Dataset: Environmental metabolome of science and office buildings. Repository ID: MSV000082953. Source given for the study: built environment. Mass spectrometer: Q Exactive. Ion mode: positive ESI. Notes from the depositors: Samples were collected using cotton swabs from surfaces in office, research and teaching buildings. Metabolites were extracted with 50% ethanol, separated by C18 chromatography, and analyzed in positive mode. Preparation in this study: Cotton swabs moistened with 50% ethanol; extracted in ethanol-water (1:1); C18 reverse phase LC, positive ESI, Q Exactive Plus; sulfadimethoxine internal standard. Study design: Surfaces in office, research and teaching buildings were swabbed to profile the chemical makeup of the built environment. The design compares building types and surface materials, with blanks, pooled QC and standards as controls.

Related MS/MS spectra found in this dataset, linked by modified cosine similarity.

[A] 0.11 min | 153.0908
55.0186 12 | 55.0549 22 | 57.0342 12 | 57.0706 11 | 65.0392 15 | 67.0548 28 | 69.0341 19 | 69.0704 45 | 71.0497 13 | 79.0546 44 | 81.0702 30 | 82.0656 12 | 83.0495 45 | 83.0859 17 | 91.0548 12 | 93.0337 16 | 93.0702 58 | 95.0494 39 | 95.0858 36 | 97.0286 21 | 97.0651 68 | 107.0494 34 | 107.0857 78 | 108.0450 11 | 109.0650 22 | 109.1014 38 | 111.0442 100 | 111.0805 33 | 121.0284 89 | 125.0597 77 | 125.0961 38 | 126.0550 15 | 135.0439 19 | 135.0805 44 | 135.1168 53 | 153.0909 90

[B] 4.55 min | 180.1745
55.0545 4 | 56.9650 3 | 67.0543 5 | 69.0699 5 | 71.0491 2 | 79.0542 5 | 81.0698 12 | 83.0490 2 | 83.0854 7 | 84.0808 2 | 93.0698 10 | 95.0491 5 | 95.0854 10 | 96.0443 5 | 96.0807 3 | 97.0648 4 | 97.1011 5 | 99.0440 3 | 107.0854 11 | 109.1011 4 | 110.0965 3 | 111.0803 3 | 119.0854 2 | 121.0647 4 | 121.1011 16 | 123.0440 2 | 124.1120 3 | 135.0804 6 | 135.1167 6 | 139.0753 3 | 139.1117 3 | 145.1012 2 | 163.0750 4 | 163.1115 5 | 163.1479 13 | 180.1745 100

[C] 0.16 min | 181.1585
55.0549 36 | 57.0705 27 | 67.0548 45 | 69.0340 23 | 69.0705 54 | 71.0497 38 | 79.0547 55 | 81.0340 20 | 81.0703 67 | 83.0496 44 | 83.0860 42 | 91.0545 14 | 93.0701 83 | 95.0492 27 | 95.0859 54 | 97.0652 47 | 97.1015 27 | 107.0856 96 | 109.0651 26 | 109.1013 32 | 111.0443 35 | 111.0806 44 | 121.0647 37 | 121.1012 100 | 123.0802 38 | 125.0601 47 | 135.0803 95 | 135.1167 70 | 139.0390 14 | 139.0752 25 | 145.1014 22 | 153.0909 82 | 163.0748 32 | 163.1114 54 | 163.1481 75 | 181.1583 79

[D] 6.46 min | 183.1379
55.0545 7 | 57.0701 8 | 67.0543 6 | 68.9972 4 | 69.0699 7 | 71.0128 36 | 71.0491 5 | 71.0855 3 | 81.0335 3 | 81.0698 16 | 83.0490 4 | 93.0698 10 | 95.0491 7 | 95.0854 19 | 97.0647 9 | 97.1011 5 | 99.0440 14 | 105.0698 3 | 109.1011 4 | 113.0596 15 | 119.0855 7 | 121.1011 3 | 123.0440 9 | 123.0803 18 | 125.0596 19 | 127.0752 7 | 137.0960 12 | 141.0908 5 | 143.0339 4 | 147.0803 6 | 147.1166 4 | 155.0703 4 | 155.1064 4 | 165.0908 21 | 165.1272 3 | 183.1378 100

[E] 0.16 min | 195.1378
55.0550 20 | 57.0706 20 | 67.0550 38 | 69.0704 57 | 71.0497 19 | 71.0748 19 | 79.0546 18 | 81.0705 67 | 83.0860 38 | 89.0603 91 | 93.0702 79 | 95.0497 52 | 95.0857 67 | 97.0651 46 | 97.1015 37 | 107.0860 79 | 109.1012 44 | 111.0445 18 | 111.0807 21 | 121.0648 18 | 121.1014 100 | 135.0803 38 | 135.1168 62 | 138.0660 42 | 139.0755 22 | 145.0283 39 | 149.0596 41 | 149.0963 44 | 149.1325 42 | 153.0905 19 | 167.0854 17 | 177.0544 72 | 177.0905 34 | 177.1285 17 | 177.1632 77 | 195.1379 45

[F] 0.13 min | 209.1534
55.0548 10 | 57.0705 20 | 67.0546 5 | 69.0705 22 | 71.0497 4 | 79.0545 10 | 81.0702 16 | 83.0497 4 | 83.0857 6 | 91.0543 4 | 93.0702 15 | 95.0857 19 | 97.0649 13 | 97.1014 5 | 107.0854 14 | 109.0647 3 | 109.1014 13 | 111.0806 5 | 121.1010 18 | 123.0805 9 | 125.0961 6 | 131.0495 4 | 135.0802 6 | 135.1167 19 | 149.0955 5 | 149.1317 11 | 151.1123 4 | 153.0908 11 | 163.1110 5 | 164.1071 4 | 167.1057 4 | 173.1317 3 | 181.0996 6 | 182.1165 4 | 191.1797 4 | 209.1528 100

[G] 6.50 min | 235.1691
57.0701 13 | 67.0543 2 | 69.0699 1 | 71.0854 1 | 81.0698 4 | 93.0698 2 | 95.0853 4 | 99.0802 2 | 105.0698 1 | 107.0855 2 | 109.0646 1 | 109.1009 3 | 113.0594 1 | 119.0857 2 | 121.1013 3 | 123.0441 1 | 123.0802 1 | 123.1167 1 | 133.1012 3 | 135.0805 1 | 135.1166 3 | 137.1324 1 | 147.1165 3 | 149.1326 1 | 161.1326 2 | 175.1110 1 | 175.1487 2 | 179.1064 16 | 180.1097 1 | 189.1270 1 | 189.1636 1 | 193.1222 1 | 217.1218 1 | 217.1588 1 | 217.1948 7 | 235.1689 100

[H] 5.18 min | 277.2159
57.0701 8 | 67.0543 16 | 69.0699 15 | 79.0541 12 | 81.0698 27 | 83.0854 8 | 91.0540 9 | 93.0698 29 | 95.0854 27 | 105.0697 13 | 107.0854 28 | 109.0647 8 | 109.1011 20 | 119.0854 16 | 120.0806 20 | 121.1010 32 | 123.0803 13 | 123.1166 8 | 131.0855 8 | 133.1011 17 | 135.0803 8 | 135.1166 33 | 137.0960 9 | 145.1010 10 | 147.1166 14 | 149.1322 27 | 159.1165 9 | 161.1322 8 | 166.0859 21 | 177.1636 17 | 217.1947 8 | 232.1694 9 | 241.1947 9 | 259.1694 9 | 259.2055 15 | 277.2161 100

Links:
H - F: 68.0626 (+C5H8)
F - C: 27.9948 (+CO)
F - A: 56.0625 (+C4H8)
F - E: 14.0155 (+CH2)
G - F: 26.0158 (+C2H2)
C - B: 0.9841 (+O -HN)
D - C: 1.9794 (+O -CH2)

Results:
H: FA 18:4, C18H28O2, [M+H]+ (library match). Belongs to fatty acid.
F: Ion formula C13H21O2+; adduct and structure open.
C: Peaks explained: 163.1481 C12H19+, 135.1167 C10H15+, 121.1012 C9H13+, 107.0856 C8H11+, 93.0701 C7H9+, 81.0703 C6H9+. Ion formula C12H21O+; adduct and structure open. Estimated probability 1.00.
A: Ion formula C9H13O2+; adduct and structure open.
E: Peaks explained: 135.1168 C10H15+, 121.1014 C9H13+, 107.0860 C8H11+, 95.0857 C7H11+, 93.0702 C7H9+, 81.0705 C6H9+. Ion formula C12H19O2+; adduct and structure open. Estimated probability 1.00.
G: Peaks explained: 179.1064 C11H15O2+, 95.0853 C7H11+, 57.0701 C4H9+. C15H23O2+; most likely C15H22O2 as [M+H]+. No structure assigned. Estimated probability 0.97.
B: Main product ions: 163.1479 C12H19+, 121.1011 C9H13+, 81.0698 C6H9+. Ion formula C12H22N+; adduct and structure open. Possibly formed in the source. Estimated probability 1.00.
D: Ion formula C11H19O2+; adduct and structure open.
